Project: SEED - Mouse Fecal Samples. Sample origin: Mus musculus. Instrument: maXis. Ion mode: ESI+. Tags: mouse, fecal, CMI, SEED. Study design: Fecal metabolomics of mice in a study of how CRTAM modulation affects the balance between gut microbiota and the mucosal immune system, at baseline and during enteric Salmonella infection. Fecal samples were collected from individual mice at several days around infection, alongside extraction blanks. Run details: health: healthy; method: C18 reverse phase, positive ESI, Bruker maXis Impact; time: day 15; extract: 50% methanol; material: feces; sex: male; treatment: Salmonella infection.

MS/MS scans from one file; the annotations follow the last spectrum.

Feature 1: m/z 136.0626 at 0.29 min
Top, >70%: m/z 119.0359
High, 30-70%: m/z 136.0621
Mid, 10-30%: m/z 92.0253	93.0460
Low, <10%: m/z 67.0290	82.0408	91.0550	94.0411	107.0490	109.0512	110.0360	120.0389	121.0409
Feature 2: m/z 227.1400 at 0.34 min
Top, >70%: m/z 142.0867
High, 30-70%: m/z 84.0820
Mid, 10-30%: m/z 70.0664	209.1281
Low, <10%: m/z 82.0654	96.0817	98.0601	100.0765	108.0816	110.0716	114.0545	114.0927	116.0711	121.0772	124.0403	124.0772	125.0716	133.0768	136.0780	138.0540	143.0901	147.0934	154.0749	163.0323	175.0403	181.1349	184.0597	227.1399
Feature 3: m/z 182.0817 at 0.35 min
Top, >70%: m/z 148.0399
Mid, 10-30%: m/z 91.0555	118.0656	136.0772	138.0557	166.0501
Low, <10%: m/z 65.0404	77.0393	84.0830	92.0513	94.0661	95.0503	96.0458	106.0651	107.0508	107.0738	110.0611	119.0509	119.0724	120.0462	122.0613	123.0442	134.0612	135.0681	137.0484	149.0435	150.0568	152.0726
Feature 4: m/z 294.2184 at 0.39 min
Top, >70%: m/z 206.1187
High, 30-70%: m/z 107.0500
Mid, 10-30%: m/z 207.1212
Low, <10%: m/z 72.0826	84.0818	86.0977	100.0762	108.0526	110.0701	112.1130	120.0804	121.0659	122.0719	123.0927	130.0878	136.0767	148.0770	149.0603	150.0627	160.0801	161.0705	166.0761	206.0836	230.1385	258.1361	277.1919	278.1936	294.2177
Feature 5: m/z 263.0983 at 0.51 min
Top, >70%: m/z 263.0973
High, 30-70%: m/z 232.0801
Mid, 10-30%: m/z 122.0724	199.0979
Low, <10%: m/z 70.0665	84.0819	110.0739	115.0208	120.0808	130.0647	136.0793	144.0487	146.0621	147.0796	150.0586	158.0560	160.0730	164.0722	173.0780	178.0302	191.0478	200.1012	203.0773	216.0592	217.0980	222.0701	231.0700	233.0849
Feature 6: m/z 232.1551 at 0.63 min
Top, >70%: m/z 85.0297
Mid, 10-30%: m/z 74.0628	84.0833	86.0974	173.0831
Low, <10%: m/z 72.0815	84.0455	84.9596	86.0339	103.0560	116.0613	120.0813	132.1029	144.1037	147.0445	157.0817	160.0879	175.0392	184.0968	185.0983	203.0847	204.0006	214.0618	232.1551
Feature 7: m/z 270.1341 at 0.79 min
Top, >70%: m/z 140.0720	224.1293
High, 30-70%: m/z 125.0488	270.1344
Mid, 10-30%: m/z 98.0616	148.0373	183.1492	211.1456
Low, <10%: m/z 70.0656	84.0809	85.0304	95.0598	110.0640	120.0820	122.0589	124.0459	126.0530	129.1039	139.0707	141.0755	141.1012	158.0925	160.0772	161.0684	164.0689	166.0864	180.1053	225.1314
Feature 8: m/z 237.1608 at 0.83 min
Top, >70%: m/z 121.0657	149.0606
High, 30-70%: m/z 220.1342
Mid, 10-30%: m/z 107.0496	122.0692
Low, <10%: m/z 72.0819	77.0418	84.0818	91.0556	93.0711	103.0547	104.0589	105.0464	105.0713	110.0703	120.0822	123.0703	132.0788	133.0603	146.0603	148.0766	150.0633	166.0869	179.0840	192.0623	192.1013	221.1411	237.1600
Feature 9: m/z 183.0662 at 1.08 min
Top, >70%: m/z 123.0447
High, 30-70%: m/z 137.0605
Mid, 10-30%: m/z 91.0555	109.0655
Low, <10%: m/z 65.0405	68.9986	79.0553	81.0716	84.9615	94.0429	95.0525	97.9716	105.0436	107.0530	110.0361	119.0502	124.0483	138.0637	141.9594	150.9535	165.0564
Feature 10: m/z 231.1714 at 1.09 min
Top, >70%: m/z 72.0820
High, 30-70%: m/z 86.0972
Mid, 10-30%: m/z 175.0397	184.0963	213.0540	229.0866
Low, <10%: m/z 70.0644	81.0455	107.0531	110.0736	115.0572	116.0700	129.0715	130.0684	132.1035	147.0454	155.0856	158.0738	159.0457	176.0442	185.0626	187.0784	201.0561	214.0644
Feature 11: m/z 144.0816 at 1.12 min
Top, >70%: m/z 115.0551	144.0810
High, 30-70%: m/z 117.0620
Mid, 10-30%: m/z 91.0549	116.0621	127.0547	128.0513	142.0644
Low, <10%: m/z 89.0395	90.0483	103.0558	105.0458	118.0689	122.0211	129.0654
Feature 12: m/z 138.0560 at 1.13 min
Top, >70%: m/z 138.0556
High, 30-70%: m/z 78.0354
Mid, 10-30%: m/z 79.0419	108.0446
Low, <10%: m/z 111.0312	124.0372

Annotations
1 (136.0626): [M+H]+, C5H5N5, Nc1nc[nH]c2ncnc1-2, Adenine [level 2]. (Imidazopyrimidines)
2 (227.1400): Fragments: 142.0867 C7H12NO2+, 84.0820 C5H10N+. Likely formula C11H18N2O3 ([M+H]+, ion C11H19N2O3+). Likely class: Carboxylic acids and derivatives.
Candidates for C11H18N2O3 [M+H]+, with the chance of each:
C=CCNC(C)C(=O)N1CCCC1C(=O)O: 6%
N-cyclopropyl-1-(2-methoxyacetyl)pyrrolidine-2-carboxamide, COCC(=O)N1CCCC1C(=O)NC1CC1: 4%
other: 90%
3 (182.0817): Peaks explained: 166.0501 C8H8NO3+, 148.0399 C8H6NO2+, 91.0555 C7H7+. Likely formula C9H11NO3 ([M+H]+, ion C9H12NO3+).
4 (294.2184): Fragment formulas: 277.1919 C16H25N2O2+, 206.1187 C12H16NO2+, 149.0603 C9H9O2+, 107.0500 C7H7O+, 84.0818 C5H10N+. The ion is C16H28N3O2+. Likely class: Phenols.
5 (263.0983): Best structure, with high confidence: Thiochrome, CC1=C(CCO)SC2=Nc3nc(C)ncc3CN21 (C12H14N4OS, [M+H]+). Likely class: Diazines.
Candidates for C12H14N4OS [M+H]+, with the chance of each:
Thiochrome, CC1=C(CCO)SC2=Nc3nc(C)ncc3CN21: 100%
other: 0%
6 (232.1551): Lipid: CAR 4:0 (C11H21NO4, [M+H]+).
7 (270.1341): Best ion formula, uncertain: C13H20NO5+.
8 (237.1608): Fragment formulas: 220.1342 C13H18NO2+, 149.0606 C9H9O2+, 121.0657 C8H9O+, 120.0822 C8H10N+, 107.0496 C7H7O+, 72.0819 C4H10N+. Likely formula C13H20N2O2 ([M+H]+, ion C13H21N2O2+). Likely class: Benzene and substituted derivatives.
Candidates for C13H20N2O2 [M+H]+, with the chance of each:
NCCCCNC(=O)CCc1cccc(O)c1 (in silico): 17%
N-(4-aminobutyl)-3-(2-hydroxyphenyl)propanamide, NCCCCNC(=O)CCc1ccccc1O: 5%
other: 78%
9 (183.0662): Fragment formulas: 137.0605 C8H9O2+, 123.0447 C7H7O2+, 91.0555 C7H7+. Likely formula C9H10O4 ([M+H]+, ion C9H11O4+). Likely class: Phenylpropanoic acids.
Candidates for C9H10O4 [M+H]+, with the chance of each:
3,5-Dihydroxyphenylpropionoic acid, O=C(O)CCc1cc(O)cc(O)c1: 29%
O=C(O)CCC1=CC(=O)C(O)C=C1 (in silico): 3%
Hydroxyphenyllactic acid, O=C(O)C(O)Cc1ccc(O)cc1: 3%
other: 65%
10 (231.1714): Likely formula C11H22N2O3 ([M+H]+, ion C11H23N2O3+). Likely class: Carboxylic acids and derivatives.
Candidates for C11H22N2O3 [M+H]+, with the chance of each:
Valylleucine, CC(C)CC(NC(=O)C(N)C(C)C)C(=O)O: 8%
ValylIsoleucine, CCC(C)C(NC(=O)C(N)C(C)C)C(=O)O: 4%
other: 88%
11 (144.0816): The ion is C10H10N+. Likely class: Indoles and derivatives.
12 (138.0560): The ion is C7H8NO2+. Likely class: Pyridines and derivatives.
